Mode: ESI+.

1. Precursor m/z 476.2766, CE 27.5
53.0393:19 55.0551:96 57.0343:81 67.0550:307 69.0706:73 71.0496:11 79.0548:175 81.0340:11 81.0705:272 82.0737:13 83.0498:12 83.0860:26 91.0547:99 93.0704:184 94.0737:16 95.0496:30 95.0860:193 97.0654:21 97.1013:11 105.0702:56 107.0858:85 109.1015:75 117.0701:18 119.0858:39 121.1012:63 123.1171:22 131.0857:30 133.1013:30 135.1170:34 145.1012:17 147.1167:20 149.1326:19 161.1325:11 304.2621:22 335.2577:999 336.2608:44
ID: Level 3: LPE 18:3 | C23H42NO7P | [M+H]+.
Fragment ions: 55.0551 C4H7+; 57.0343 C3H5O+; 67.0550 C5H7+; 69.0706 C5H9+; 79.0548 C6H7+; 81.0705 C6H9+; 91.0547 C7H7+; 93.0704 C7H9+; 95.0860 C7H11+; 105.0702 C8H9+; 107.0858 C8H11+; 109.1015 C8H13+; 121.1012 C9H13+; 335.2577 C21H35O3+ loss of C2H8NO4P

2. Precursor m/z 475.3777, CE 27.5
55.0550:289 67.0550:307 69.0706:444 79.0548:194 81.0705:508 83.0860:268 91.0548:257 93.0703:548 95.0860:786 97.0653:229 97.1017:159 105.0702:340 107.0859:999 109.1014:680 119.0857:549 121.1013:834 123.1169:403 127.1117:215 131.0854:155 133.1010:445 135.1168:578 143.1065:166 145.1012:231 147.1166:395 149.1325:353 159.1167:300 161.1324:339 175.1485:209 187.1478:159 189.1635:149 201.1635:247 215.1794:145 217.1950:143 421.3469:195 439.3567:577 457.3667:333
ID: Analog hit: Panaxatriol | CC1(C)CCCC(C)(C2CCC3(C)C2C(O)CC2C4(C)CCC(O)C(C)(C)C4C(O)CC23C)O1 | [M+H-H2O]+ | delta +15.9949 | +O. Ion formula C30H51O4+. Suggests an extra oxygen (hydroxylated or oxidized form). The scaffold is a hypothesis.
Fragment ions: 67.0550 C5H7+; 69.0706 C5H9+; 79.0548 C6H7+; 81.0705 C6H9+; 83.0860 C6H11+; 91.0548 C7H7+; 93.0703 C7H9+; 95.0860 C7H11+; 97.0653 C6H9O+; 105.0702 C8H9+; 107.0859 C8H11+; 109.1014 C8H13+; 119.0857 C9H11+; 121.1013 C9H13+; 123.1169 C9H15+; 127.1117 C8H15O+; 131.0854 C10H11+; 133.1010 C10H13+; 135.1168 C10H15+; 143.1065 C8H15O2+; 145.1012 C11H13+; 147.1166 C11H15+; 149.1325 C11H17+; 159.1167 C12H15+; 161.1324 C12H17+; 175.1485 C13H19+; 187.1478 C14H19+; 189.1635 C14H21+; 201.1635 C15H21+; 215.1794 C16H23+; 217.1950 C16H25+; 421.3469 C30H45O+ loss of 3 H2O; 439.3567 C30H47O2+ loss of 2 H2O; 457.3667 C30H49O3+ loss of H2O

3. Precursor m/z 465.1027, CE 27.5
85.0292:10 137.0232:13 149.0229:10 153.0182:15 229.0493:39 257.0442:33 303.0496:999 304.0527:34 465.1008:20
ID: The ion is C21H21O12+. Class: Flavonoids. Confidence 1.00.
Fragment ions: 303.0496 C15H11O7+ loss of C6H10O5; 465.1008 precursor

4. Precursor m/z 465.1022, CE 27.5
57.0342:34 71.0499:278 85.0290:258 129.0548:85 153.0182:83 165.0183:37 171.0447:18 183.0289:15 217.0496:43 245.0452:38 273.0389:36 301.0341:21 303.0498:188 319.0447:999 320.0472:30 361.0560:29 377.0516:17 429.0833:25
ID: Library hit: Myricitrin; C21H20O12; [M+H]+; CC1OC(Oc2c(-c3cc(O)c(O)c(O)c3)oc3cc(O)cc(O)c3c2=O)C(O)C(O)C1O. Isomers are not excluded. Compound class: Phenylpropanoids and polyketides / Flavonoids. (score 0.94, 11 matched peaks).
Fragment ions: 71.0499 C4H7O+; 85.0290 C4H5O2+; 129.0548 C6H9O3+; 153.0182 C7H5O4+; 165.0183 C8H5O4+; 217.0496 C12H9O4+; 245.0452 C13H9O5+; 273.0389 C14H9O6+ loss of C7H12O6; 303.0498 C15H11O7+ loss of C6H10O5; 319.0447 C15H11O8+ loss of C6H10O4

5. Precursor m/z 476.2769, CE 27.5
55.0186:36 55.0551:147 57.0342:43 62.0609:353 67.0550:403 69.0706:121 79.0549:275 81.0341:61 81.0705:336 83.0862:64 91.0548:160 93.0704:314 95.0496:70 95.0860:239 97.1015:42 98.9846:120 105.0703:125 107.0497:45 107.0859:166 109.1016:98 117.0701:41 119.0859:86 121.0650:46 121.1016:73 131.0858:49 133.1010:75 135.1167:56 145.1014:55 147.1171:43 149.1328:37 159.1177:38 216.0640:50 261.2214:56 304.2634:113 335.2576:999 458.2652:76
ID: LPE 18:3, C23H42NO7P, [M+H]+; lysophosphatidylethanolamine by its class-specific fragments.
Fragment ions: 55.0551 C4H7+; 57.0342 C3H5O+; 62.0609 C2H8NO+; 67.0550 C5H7+; 69.0706 C5H9+; 79.0549 C6H7+; 81.0341 C5H5O+; 81.0705 C6H9+; 83.0862 C6H11+; 91.0548 C7H7+; 93.0704 C7H9+; 95.0496 C6H7O+; 95.0860 C7H11+; 97.1015 C7H13+; 98.9846 H4O4P+; 105.0703 C8H9+; 107.0497 C7H7O+; 107.0859 C8H11+; 109.1016 C8H13+; 117.0701 C9H9+; 119.0859 C9H11+; 121.0650 C8H9O+; 121.1016 C9H13+; 131.0858 C10H11+; 133.1010 C10H13+; 135.1167 C10H15+; 145.1014 C11H13+; 147.1171 C11H15+; 216.0640 C5H15NO6P+; 261.2214 C18H29O+; 304.2634 C20H34NO+ loss of C3H9O6P; 335.2576 C21H35O3+ loss of C2H8NO4P

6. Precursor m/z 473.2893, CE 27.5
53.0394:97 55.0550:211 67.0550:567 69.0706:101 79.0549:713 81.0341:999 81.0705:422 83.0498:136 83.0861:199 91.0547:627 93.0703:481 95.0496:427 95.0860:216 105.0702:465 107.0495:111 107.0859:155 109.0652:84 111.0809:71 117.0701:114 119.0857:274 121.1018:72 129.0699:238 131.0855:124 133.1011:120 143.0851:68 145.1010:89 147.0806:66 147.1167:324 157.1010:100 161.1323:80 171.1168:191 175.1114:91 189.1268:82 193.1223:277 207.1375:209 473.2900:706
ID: The ion is C28H41O6+. Confidence 0.98.
Fragment ions: 53.0394 C4H5+; 55.0550 C4H7+; 67.0550 C5H7+; 69.0706 C5H9+; 79.0549 C6H7+; 81.0341 C5H5O+; 81.0705 C6H9+; 83.0498 C5H7O+; 83.0861 C6H11+; 91.0547 C7H7+; 93.0703 C7H9+; 95.0496 C6H7O+; 95.0860 C7H11+; 105.0702 C8H9+; 107.0495 C7H7O+; 107.0859 C8H11+; 109.0652 C7H9O+; 111.0809 C7H11O+; 117.0701 C9H9+; 119.0857 C9H11+; 121.1018 C9H13+; 129.0699 C10H9+; 131.0855 C10H11+; 133.1011 C10H13+; 143.0851 C11H11+; 145.1010 C11H13+; 147.0806 C10H11O+; 147.1167 C11H15+; 157.1010 C12H13+; 161.1323 C12H17+; 171.1168 C13H15+; 175.1114 C12H15O+; 189.1268 C13H17O+; 193.1223 C12H17O2+; 207.1375 C13H19O2+; 473.2900 precursor

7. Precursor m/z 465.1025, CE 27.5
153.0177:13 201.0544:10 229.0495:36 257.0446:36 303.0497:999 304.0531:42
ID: The ion is C21H21O12+. Class: Flavonoids. Confidence 1.00.
Fragment ions: 303.0497 C15H11O7+ loss of C6H10O5

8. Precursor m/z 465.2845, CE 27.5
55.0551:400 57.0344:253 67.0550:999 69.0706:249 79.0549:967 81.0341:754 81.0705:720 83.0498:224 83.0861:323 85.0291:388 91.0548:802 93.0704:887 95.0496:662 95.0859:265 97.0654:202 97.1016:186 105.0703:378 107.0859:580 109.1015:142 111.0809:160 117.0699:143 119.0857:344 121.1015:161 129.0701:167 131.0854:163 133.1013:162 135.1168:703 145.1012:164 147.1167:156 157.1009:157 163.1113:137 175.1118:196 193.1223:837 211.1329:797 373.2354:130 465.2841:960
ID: The ion is C26H41O7+. Confidence 0.96.
Fragment ions: 55.0551 C4H7+; 57.0344 C3H5O+; 67.0550 C5H7+; 69.0706 C5H9+; 79.0549 C6H7+; 81.0341 C5H5O+; 81.0705 C6H9+; 83.0498 C5H7O+; 83.0861 C6H11+; 85.0291 C4H5O2+; 91.0548 C7H7+; 93.0704 C7H9+; 95.0496 C6H7O+; 95.0859 C7H11+; 97.0654 C6H9O+; 97.1016 C7H13+; 105.0703 C8H9+; 107.0859 C8H11+; 109.1015 C8H13+; 111.0809 C7H11O+; 117.0699 C9H9+; 119.0857 C9H11+; 121.1015 C9H13+; 129.0701 C10H9+; 131.0854 C10H11+; 133.1013 C10H13+; 135.1168 C10H15+; 145.1012 C11H13+; 147.1167 C11H15+; 157.1009 C12H13+; 163.1113 C11H15O+; 175.1118 C12H15O+; 193.1223 C12H17O2+; 211.1329 C12H19O3+; 465.2841 precursor

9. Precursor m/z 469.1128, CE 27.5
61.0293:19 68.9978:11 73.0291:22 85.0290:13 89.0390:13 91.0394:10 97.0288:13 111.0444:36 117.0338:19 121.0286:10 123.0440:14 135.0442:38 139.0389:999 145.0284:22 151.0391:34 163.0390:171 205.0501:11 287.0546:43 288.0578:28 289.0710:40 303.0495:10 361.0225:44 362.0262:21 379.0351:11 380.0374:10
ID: Best ion formula, uncertain: C24H21O10+. Confidence 0.82.
Fragment ions: 139.0389 C7H7O3+; 163.0390 C9H7O3+; 287.0546 C15H11O6+ loss of C9H10O4; 289.0710 C15H13O6+ loss of C9H8O4

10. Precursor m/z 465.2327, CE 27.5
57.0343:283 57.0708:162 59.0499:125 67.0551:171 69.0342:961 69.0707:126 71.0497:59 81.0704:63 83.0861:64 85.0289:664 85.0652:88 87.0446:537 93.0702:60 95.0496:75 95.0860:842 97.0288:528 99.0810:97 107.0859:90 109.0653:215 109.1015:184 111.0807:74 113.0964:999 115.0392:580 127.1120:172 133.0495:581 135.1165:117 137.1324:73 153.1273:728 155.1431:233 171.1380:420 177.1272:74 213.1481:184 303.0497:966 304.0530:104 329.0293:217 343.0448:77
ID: The ion is C21H37O11+. Confidence 1.00.
Fragment ions: 57.0343 C3H5O+; 57.0708 C4H9+; 59.0499 C3H7O+; 67.0551 C5H7+; 69.0342 C4H5O+; 69.0707 C5H9+; 71.0497 C4H7O+; 81.0704 C6H9+; 83.0861 C6H11+; 85.0289 C4H5O2+; 85.0652 C5H9O+; 87.0446 C4H7O2+; 93.0702 C7H9+; 95.0496 C6H7O+; 95.0860 C7H11+; 97.0288 C5H5O2+; 99.0810 C6H11O+; 107.0859 C8H11+; 109.0653 C7H9O+; 109.1015 C8H13+; 111.0807 C7H11O+; 113.0964 C7H13O+; 115.0392 C5H7O3+; 127.1120 C8H15O+; 133.0495 C5H9O4+; 135.1165 C10H15+; 137.1324 C10H17+; 153.1273 C10H17O+; 155.1431 C10H19O+; 171.1380 C10H19O2+; 177.1272 C12H17O+; 213.1481 C12H21O3+

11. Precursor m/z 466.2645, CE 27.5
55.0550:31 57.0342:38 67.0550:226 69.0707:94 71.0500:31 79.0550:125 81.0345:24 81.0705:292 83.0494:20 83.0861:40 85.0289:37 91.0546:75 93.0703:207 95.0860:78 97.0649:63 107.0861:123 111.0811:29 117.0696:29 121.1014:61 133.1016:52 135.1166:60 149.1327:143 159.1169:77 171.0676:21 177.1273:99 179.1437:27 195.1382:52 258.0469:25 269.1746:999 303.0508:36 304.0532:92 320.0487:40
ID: Likely formula C21H36O10 ([M+NH4]+, ion C21H40NO10+). Confidence 0.94.
Fragment ions: 67.0550 C5H7+; 69.0707 C5H9+; 79.0550 C6H7+; 81.0705 C6H9+; 83.0861 C6H11+; 91.0546 C7H7+; 93.0703 C7H9+; 95.0860 C7H11+; 97.0649 C6H9O+; 107.0861 C8H11+; 121.1014 C9H13+; 133.1016 C10H13+; 135.1166 C10H15+; 149.1327 C11H17+; 159.1169 C12H15+; 177.1273 C12H17O+; 195.1382 C12H19O2+; 269.1746 C15H25O4+ loss of C6H15NO6

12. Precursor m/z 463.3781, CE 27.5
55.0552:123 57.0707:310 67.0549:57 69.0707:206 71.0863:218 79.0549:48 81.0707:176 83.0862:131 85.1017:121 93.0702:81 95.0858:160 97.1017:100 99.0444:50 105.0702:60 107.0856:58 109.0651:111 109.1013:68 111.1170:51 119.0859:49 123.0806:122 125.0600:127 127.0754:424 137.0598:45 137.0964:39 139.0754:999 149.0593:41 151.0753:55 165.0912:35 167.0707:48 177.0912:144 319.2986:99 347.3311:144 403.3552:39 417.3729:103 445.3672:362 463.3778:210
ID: The ion is C29H51O4+. Confidence 0.98.
Fragment ions: 55.0552 C4H7+; 57.0707 C4H9+; 67.0549 C5H7+; 69.0707 C5H9+; 71.0863 C5H11+; 79.0549 C6H7+; 81.0707 C6H9+; 83.0862 C6H11+; 85.1017 C6H13+; 93.0702 C7H9+; 95.0858 C7H11+; 97.1017 C7H13+; 99.0444 C5H7O2+; 105.0702 C8H9+; 107.0856 C8H11+; 109.0651 C7H9O+; 109.1013 C8H13+; 111.1170 C8H15+; 119.0859 C9H11+; 123.0806 C8H11O+; 125.0600 C7H9O2+; 127.0754 C7H11O2+; 137.0598 C8H9O2+; 139.0754 C8H11O2+; 149.0593 C9H9O2+; 151.0753 C9H11O2+; 167.0707 C9H11O3+; 177.0912 C11H13O2+; 347.3311 C24H43O+ loss of C5H8O3; 417.3729 C28H49O2+ loss of CH2O2; 445.3672 C29H49O3+ loss of H2O; 463.3778 precursor

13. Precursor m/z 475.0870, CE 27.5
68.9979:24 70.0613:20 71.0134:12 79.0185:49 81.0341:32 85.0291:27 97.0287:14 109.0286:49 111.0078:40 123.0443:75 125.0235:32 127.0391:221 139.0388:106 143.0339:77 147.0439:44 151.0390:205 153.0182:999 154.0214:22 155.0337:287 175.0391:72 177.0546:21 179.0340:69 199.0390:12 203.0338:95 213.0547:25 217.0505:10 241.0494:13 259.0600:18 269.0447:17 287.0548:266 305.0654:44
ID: The ion is C22H19O12+. Confidence 1.00.
Fragment ions: 79.0185 C5H3O+; 109.0286 C6H5O2+; 111.0078 C5H3O3+; 123.0443 C7H7O2+; 127.0391 C6H7O3+; 139.0388 C7H7O3+; 143.0339 C6H7O4+; 147.0439 C9H7O2+; 151.0390 C8H7O3+; 153.0182 C7H5O4+; 155.0337 C7H7O4+; 175.0391 C10H7O3+; 179.0340 C9H7O4+; 203.0338 C11H7O4+; 287.0548 C15H11O6+ loss of C7H8O6; 305.0654 C15H13O7+ loss of C7H6O5

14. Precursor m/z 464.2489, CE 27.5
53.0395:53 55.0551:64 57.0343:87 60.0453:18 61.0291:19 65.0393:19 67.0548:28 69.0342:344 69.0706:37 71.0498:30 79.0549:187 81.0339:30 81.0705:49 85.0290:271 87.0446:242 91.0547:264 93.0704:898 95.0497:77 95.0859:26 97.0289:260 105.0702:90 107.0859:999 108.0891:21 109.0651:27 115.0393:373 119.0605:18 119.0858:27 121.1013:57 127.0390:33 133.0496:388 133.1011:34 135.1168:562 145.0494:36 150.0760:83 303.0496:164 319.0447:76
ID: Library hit: CC1(C)C2CC=C(COC3OC(COC4OCC(O)(CO)C4O)C(O)C(O)C3O)C1C2; C21H34O10; [M+NH4]+. Regioisomers cannot be ruled out by MS2. Class: Lipids and lipid-like molecules > Prenol lipids. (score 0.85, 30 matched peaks).
Fragment ions: 53.0395 C4H5+; 57.0343 C3H5O+; 60.0453 C2H6NO+; 61.0291 C2H5O2+; 67.0548 C5H7+; 69.0342 C4H5O+; 69.0706 C5H9+; 79.0549 C6H7+; 81.0339 C5H5O+; 81.0705 C6H9+; 85.0290 C4H5O2+; 87.0446 C4H7O2+; 91.0547 C7H7+; 93.0704 C7H9+; 95.0497 C6H7O+; 95.0859 C7H11+; 97.0289 C5H5O2+; 105.0702 C8H9+; 107.0859 C8H11+; 115.0393 C5H7O3+; 127.0390 C6H7O3+; 133.0496 C5H9O4+; 133.1011 C10H13+; 135.1168 C10H15+; 145.0494 C6H9O4+; 150.0760 C5H12NO4+

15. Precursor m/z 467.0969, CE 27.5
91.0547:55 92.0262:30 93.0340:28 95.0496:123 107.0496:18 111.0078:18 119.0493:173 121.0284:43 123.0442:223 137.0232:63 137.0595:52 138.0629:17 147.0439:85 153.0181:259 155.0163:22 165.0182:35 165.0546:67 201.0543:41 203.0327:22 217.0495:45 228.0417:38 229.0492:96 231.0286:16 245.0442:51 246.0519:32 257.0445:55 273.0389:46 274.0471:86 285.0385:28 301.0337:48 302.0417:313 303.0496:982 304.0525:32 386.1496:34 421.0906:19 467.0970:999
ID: The ion is C24H19O10+. Class: Flavonoids. Confidence 1.00.
Fragment ions: 91.0547 C7H7+; 95.0496 C6H7O+; 119.0493 C8H7O+; 121.0284 C7H5O2+; 123.0442 C7H7O2+; 137.0232 C7H5O3+; 137.0595 C8H9O2+; 147.0439 C9H7O2+; 153.0181 C7H5O4+; 165.0546 C9H9O3+; 201.0543 C12H9O3+; 217.0495 C12H9O4+; 229.0492 C13H9O4+; 245.0442 C13H9O5+; 257.0445 C14H9O5+; 273.0389 C14H9O6+ loss of C10H10O4; 301.0337 C15H9O7+ loss of C9H10O3; 302.0417 C15H10O7+•; 303.0496 C15H11O7+ loss of C9H8O3; 467.0970 precursor

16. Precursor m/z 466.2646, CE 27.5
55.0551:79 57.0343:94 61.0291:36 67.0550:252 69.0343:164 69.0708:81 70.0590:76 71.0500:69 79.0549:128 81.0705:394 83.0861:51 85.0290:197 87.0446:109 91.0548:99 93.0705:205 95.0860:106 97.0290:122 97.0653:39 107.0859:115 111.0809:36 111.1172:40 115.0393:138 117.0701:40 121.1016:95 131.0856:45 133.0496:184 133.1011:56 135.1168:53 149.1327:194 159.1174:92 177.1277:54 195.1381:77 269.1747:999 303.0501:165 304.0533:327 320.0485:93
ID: Likely formula C21H36O10 ([M+NH4]+, ion C21H40NO10+). Confidence 0.95.
Fragment ions: 55.0551 C4H7+; 57.0343 C3H5O+; 67.0550 C5H7+; 69.0343 C4H5O+; 69.0708 C5H9+; 71.0500 C4H7O+; 79.0549 C6H7+; 81.0705 C6H9+; 83.0861 C6H11+; 85.0290 C4H5O2+; 87.0446 C4H7O2+; 91.0548 C7H7+; 93.0705 C7H9+; 95.0860 C7H11+; 97.0290 C5H5O2+; 107.0859 C8H11+; 111.1172 C8H15+; 115.0393 C5H7O3+; 117.0701 C9H9+; 121.1016 C9H13+; 131.0856 C10H11+; 133.0496 C5H9O4+; 133.1011 C10H13+; 135.1168 C10H15+; 149.1327 C11H17+; 159.1174 C12H15+; 177.1277 C12H17O+; 195.1381 C12H19O2+; 269.1747 C15H25O4+ loss of C6H15NO6

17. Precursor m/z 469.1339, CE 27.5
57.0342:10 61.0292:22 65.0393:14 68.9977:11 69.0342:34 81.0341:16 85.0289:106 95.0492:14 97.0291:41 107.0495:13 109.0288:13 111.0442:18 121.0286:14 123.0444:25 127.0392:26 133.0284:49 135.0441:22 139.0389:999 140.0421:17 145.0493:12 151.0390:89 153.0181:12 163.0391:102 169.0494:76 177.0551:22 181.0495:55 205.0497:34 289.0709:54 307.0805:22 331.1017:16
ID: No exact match. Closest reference: Catechin 3-O-glucose, OCC1OC(OC2Cc3c(O)cc(O)cc3OC2c2ccc(O)c(O)c2)C(O)C(O)C1O ([M+H]+ 453.1391), shifted by +15.9949 (+O). Formula C21H24O12, [M+H]+. Probably an extra oxygen (hydroxylated or oxidized form); the site is not known. The scaffold is a hypothesis. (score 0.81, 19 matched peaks).
Fragment ions: 81.0341 C5H5O+; 85.0289 C4H5O2+; 95.0492 C6H7O+; 97.0291 C5H5O2+; 109.0288 C6H5O2+; 111.0442 C6H7O2+; 123.0444 C7H7O2+; 127.0392 C6H7O3+; 135.0441 C8H7O2+; 139.0389 C7H7O3+; 145.0493 C6H9O4+; 151.0390 C8H7O3+; 163.0391 C9H7O3+; 169.0494 C8H9O4+; 177.0551 C10H9O3+; 181.0495 C9H9O4+; 205.0497 C11H9O4+; 289.0709 C15H13O6+ loss of C6H12O6; 307.0805 C15H15O7+ loss of C6H10O5

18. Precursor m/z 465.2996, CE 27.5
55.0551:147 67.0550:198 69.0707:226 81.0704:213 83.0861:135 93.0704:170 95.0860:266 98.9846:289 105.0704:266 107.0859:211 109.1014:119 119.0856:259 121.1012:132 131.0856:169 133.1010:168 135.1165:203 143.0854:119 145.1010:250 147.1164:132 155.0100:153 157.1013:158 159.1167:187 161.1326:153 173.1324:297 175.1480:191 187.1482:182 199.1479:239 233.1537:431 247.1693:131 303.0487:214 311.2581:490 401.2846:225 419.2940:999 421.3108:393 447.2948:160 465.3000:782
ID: The ion is C30H41O4+. Confidence 0.99.
Fragment ions: 55.0551 C4H7+; 67.0550 C5H7+; 69.0707 C5H9+; 81.0704 C6H9+; 83.0861 C6H11+; 93.0704 C7H9+; 95.0860 C7H11+; 105.0704 C8H9+; 107.0859 C8H11+; 109.1014 C8H13+; 119.0856 C9H11+; 121.1012 C9H13+; 131.0856 C10H11+; 133.1010 C10H13+; 135.1165 C10H15+; 143.0854 C11H11+; 145.1010 C11H13+; 147.1164 C11H15+; 157.1013 C12H13+; 159.1167 C12H15+; 161.1326 C12H17+; 173.1324 C13H17+; 175.1480 C13H19+; 187.1482 C14H19+; 199.1479 C15H19+; 233.1537 C15H21O2+; 247.1693 C16H23O2+; 311.2581 C19H35O3+ loss of C11H6O; 401.2846 C29H37O+ loss of CH2O2 + H2O; 419.2940 C29H39O2+ loss of CH2O2; 421.3108 C29H41O2+ loss of CO2; 465.3000 precursor

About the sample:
Source given for the study: Morella rubra
Mass spectrometer: Q Exactive
Project: Reference metabolome of Morella rubra, several tissues, redundant spectra removed
